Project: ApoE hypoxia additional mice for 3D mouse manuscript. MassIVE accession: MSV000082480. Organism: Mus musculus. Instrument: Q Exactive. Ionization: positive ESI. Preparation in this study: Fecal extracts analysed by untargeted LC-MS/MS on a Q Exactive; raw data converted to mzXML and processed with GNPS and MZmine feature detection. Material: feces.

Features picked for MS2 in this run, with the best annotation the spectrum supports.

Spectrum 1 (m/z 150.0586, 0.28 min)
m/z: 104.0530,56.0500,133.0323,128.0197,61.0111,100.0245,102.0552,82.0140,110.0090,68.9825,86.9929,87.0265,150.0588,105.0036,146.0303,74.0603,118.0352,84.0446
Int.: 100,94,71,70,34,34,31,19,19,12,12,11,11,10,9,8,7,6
C5H11NO2S, seen as [M+H]+; assigned to Methionine, CSCCC(N)C(=O)O. Class: Carboxylic acids and derivatives. Confidence 0.93.
Peak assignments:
150.0588 = precursor
133.0323 = C5H9O2S+ loss of NH3
104.0530 = C4H10NS+ loss of CH2O2
102.0552 = C4H8NO2+ loss of CH4S
87.0265 = C4H7S+ loss of CH5NO2
84.0446 = C4H6NO+ loss of CH6OS
74.0603 = C3H8NO+ loss of C2H4OS
61.0111 = C2H5S+ loss of C3H7NO2
56.0500 = C3H6N+ loss of C2H6O2S
Candidates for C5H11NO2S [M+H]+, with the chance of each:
0.93 Methionine, CSCCC(N)C(=O)O
0.07 none of these

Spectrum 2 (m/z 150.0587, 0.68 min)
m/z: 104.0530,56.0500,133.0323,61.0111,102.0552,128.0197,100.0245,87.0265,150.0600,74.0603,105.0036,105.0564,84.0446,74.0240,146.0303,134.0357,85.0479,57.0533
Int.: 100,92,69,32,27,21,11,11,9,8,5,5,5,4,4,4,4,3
Putatively Methionine (C5H11NO2S, [M+H]+): CSCCC(N)C(=O)O. Compound class: Organic acids and derivatives / Carboxylic acids and derivatives.
Peak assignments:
150.0600 = precursor
133.0323 = C5H9O2S+ loss of NH3
104.0530 = C4H10NS+ loss of CH2O2
102.0552 = C4H8NO2+ loss of CH4S
87.0265 = C4H7S+ loss of CH5NO2
84.0446 = C4H6NO+ loss of CH6OS
74.0603 = C3H8NO+ loss of C2H4OS
74.0240 = C2H4NO2+ loss of C3H8S
61.0111 = C2H5S+ loss of C3H7NO2
56.0500 = C3H6N+ loss of C2H6O2S

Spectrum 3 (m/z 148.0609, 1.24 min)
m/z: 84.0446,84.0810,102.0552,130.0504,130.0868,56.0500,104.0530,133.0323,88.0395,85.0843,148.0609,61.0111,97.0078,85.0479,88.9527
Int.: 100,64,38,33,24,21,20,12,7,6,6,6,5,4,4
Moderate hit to glutamic acid, O=C(O)CCC(N)C(=O)O; C5H9NO4 as [M+H]+. The formula is firmer than the structure.
Peak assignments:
148.0609 = precursor
130.0504 = C5H8NO3+ loss of H2O
102.0552 = C4H8NO2+ loss of CH2O2
88.0395 = C3H6NO2+ loss of C2H4O2
84.0446 = C4H6NO+ loss of CH2O2 + H2O
56.0500 = C3H6N+ loss of C2H4O4

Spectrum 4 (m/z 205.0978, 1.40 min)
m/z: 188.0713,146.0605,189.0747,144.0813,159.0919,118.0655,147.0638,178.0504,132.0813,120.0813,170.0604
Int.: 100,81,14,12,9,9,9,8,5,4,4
[M+H]+, C11H12N2O2, NC(Cc1c[nH]c2ccccc12)C(=O)O, Tryptophan [level 2] Could also be O=C(O)CNCc1c[nH]c2ccccc12. Compound class: Indoles and derivatives.
Peak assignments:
188.0713 = C11H10NO2+ loss of NH3
170.0604 = C11H8NO+ loss of H2O + NH3
159.0919 = C10H11N2+ loss of CH2O2
146.0605 = C9H8NO+ loss of C2H5NO
144.0813 = C10H10N+ loss of CH3NO2
132.0813 = C9H10N+ loss of C2H3NO2
118.0655 = C8H8N+ loss of C3H5NO2

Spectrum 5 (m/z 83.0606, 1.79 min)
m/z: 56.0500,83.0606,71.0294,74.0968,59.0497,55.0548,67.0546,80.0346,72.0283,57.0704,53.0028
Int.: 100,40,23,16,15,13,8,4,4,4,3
Ion C4H7N2+, likely [M+H]+ of C4H6N2; structure open. Confidence 0.97.
Peak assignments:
83.0606 = precursor
56.0500 = C3H6N+ loss of HCN
Candidates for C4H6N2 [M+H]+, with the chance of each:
0.31 Fomepizole, Cc1cn[nH]c1
0.06 4-methylimidazole, Cc1cnc[nH]1
0.63 none of these

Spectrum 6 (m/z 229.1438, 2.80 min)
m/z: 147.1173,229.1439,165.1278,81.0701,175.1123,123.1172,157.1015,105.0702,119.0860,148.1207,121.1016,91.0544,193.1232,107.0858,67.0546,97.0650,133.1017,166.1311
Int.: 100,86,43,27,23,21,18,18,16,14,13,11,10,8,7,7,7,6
C12H20O4, [M+H]+: FA 12:2;O2 or an isomer (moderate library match). Only the carbons, unsaturation and extra oxygens of the chain are known. Compound class: fatty acid.
Peak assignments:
229.1439 = precursor
193.1232 = C12H17O2+ loss of 2 H2O
175.1123 = C12H15O+ loss of 3 H2O
165.1278 = C11H17O+ loss of CH2O2 + H2O
157.1015 = C12H13+ loss of H8O4
147.1173 = C11H15+ loss of CH6O4
133.1017 = C10H13+ loss of C2H8O4
123.1172 = C9H15+
121.1016 = C9H13+
119.0860 = C9H11+
107.0858 = C8H11+
105.0702 = C8H9+
97.0650 = C6H9O+
91.0544 = C7H7+
81.0701 = C6H9+
67.0546 = C5H7+

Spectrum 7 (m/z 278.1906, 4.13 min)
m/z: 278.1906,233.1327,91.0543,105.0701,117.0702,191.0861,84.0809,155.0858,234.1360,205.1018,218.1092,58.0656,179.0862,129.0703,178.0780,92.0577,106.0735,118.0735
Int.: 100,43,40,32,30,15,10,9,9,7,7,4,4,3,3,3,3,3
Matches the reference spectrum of Amitriptyline. Formula C20H23N, ion [M+H]+, structure CN(C)CCC=C1c2ccccc2CCc2ccccc21.
Peak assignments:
278.1906 = precursor
233.1327 = C18H17+ loss of C2H7N
218.1092 = C17H14+•
205.1018 = C16H13+ loss of C4H11N
191.0861 = C15H11+ loss of C5H13N
179.0862 = C14H11+ loss of C6H13N
155.0858 = C12H11+
129.0703 = C10H9+
117.0702 = C9H9+
105.0701 = C8H9+
91.0543 = C7H7+ benzyl/tropylium
84.0809 = C5H10N+
58.0656 = C3H8N+ dimethyliminium

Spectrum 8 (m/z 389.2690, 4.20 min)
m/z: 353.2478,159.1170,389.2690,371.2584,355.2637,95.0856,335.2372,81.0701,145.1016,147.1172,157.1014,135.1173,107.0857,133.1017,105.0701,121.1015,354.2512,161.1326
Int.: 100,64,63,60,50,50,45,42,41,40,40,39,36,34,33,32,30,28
Ion formula C24H37O4+; adduct and structure open. Class: Steroids and steroid derivatives. Confidence 1.00.
Peak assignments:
389.2690 = precursor
371.2584 = C24H35O3+ loss of H2O
353.2478 = C24H33O2+ loss of 2 H2O
335.2372 = C24H31O+ loss of 3 H2O
161.1326 = C12H17+
159.1170 = C12H15+
157.1014 = C12H13+
147.1172 = C11H15+
145.1016 = C11H13+
135.1173 = C10H15+
133.1017 = C10H13+
121.1015 = C9H13+
107.0857 = C8H11+
105.0701 = C8H9+
95.0856 = C7H11+
81.0701 = C6H9+

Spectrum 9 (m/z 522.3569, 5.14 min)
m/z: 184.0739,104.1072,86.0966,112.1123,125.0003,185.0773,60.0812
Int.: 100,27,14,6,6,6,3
lysophosphatidylcholine; LPC 18:1; C26H52NO7P; [M+H]+.
Peak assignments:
184.0739 = C5H15NO4P+
125.0003 = C2H6O4P+
112.1123 = C7H14N+
104.1072 = C5H14NO+
86.0966 = C5H12N+

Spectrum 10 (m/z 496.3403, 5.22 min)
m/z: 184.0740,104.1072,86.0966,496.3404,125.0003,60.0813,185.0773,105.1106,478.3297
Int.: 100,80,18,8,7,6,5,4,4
LPC 16:0, C24H50NO7P, [M+H]+; lysophosphatidylcholine by its class-specific fragments. Branching and the place of the chain on the backbone are not determined.
Peak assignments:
496.3404 = precursor
184.0740 = C5H15NO4P+
125.0003 = C2H6O4P+
104.1072 = C5H14NO+
86.0966 = C5H12N+
60.0813 = C3H10N+

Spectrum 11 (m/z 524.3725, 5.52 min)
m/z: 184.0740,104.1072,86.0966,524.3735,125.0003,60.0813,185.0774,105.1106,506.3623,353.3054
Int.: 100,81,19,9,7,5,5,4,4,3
Fragments are those of a lysophosphatidylcholine. Mass fits LPC 18:0, C26H54NO7P, as [M+H]+.
Peak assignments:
524.3735 = precursor
184.0740 = C5H15NO4P+
125.0003 = C2H6O4P+
104.1072 = C5H14NO+
86.0966 = C5H12N+
60.0813 = C3H10N+

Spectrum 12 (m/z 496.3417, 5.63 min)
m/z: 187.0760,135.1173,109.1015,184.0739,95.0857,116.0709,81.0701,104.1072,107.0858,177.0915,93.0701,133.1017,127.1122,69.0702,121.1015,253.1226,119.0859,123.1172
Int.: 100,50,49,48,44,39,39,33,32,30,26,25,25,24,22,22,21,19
LPC 16:0, C24H50NO7P, [M+H]+; lysophosphatidylcholine by its class-specific fragments.
Peak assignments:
187.0760 = C12H11O2+
184.0739 = C5H15NO4P+
177.0915 = C11H13O2+
135.1173 = C10H15+
133.1017 = C10H13+
127.1122 = C8H15O+
123.1172 = C9H15+
121.1015 = C9H13+
119.0859 = C9H11+
116.0709 = C5H10NO2+
109.1015 = C8H13+
107.0858 = C8H11+
104.1072 = C5H14NO+
95.0857 = C7H11+
93.0701 = C7H9+
81.0701 = C6H9+
69.0702 = C5H9+

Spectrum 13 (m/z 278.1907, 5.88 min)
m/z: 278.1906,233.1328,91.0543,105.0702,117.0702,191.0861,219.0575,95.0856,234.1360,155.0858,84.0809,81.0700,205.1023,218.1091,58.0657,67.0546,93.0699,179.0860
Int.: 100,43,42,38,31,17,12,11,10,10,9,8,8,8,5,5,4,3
Formula C20H23N, ion [M+H]+. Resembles Amitriptyline (CN(C)CCC=C1c2ccccc2CCc2ccccc21) but not peak for peak; possibly an isomer. (Benzenoids / Dibenzocycloheptenes).
Peak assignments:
278.1906 = precursor
233.1328 = C18H17+ loss of C2H7N
218.1091 = C17H14+•
205.1023 = C16H13+ loss of C4H11N
191.0861 = C15H11+ loss of C5H13N
179.0860 = C14H11+ loss of C6H13N
155.0858 = C12H11+
117.0702 = C9H9+
105.0702 = C8H9+
91.0543 = C7H7+
84.0809 = C5H10N+
58.0657 = C3H8N+

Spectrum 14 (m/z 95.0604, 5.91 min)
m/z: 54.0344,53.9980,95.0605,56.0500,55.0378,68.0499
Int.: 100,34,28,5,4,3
Ion formula C5H7N2+; adduct and structure open. Confidence 1.00.
Peak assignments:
95.0605 = precursor
56.0500 = C3H6N+ loss of C2HN
54.0344 = C3H4N+ loss of C2H3N

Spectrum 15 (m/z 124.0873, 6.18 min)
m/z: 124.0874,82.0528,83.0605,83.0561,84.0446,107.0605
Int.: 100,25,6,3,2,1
Ion formula C6H10N3+; adduct and structure open. Confidence 0.99.
Peak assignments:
124.0874 = precursor
107.0605 = C6H7N2+ loss of NH3
83.0605 = C4H7N2+ loss of C2H3N

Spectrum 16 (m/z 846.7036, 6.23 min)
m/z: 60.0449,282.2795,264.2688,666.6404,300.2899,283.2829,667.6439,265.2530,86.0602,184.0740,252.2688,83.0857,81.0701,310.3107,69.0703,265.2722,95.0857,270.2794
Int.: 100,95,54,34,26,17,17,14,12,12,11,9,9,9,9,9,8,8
Ion C48H96NO10+, likely [M+H]+ of C48H95NO10; structure open. Confidence 0.96.
Peak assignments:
666.6404 = C42H84NO4+
310.3107 = C20H40NO+
300.2899 = C18H38NO2+
282.2795 = C18H36NO+
270.2794 = C17H36NO+
265.2530 = C18H33O+
264.2688 = C18H34N+
252.2688 = C17H34N+
184.0740 = C9H12O4+•
95.0857 = C7H11+
86.0602 = C4H8NO+
83.0857 = C6H11+
81.0701 = C6H9+
69.0703 = C5H9+
60.0449 = C2H6NO+

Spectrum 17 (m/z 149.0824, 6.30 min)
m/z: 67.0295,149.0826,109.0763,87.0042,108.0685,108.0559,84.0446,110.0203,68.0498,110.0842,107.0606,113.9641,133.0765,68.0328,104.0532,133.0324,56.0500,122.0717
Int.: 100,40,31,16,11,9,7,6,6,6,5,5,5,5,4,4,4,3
Ion formula C7H9N4+; adduct and structure open. Confidence 0.99.
Peak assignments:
149.0826 = precursor
109.0763 = C6H9N2+ loss of CN2
108.0685 = C6H8N2+•
108.0559 = C5H6N3+ loss of C2H3N
107.0606 = C6H7N2+ loss of CH2N2
68.0498 = C4H6N+ loss of C3H3N3
67.0295 = C3H3N2+ loss of C4H6N2
56.0500 = C3H6N+ loss of C4H3N3
Candidates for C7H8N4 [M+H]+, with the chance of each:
0.08 (2,6-dimethylpyrimidin-4-yl)cyanamide, Cc1cc(NC#N)nc(C)n1
0.03 Cc1nc(C)nc(CC#N)n1 (in silico)
0.89 none of these

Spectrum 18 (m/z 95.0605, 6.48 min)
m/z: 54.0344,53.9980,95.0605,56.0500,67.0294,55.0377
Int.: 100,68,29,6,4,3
Ion formula C5H7N2+; adduct and structure open. Confidence 1.00.
Peak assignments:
95.0605 = precursor
67.0294 = C3H3N2+ loss of C2H4
56.0500 = C3H6N+ loss of C2HN
54.0344 = C3H4N+ loss of C2H3N

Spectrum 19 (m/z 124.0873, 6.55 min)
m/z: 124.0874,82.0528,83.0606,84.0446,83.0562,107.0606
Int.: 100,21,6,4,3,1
Ion formula C6H10N3+; adduct and structure open. Confidence 0.99.
Peak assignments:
124.0874 = precursor
107.0606 = C6H7N2+ loss of NH3
83.0606 = C4H7N2+ loss of C2H3N

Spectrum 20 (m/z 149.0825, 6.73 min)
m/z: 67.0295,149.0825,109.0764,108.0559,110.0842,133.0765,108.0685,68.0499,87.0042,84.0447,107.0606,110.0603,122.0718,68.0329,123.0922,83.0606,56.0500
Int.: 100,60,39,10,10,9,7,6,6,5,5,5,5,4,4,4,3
Ion formula C7H9N4+; adduct and structure open. Confidence 0.99.
Peak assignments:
149.0825 = precursor
122.0718 = C6H8N3+ loss of HCN
109.0764 = C6H9N2+ loss of CN2
108.0559 = C5H6N3+ loss of C2H3N
107.0606 = C6H7N2+ loss of CH2N2
68.0499 = C4H6N+ loss of C3H3N3
67.0295 = C3H3N2+ loss of C4H6N2
Candidates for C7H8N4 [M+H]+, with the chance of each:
0.08 (2,6-dimethylpyrimidin-4-yl)cyanamide, Cc1cc(NC#N)nc(C)n1
0.03 Cc1nc(C)nc(CC#N)n1 (in silico)
0.89 none of these
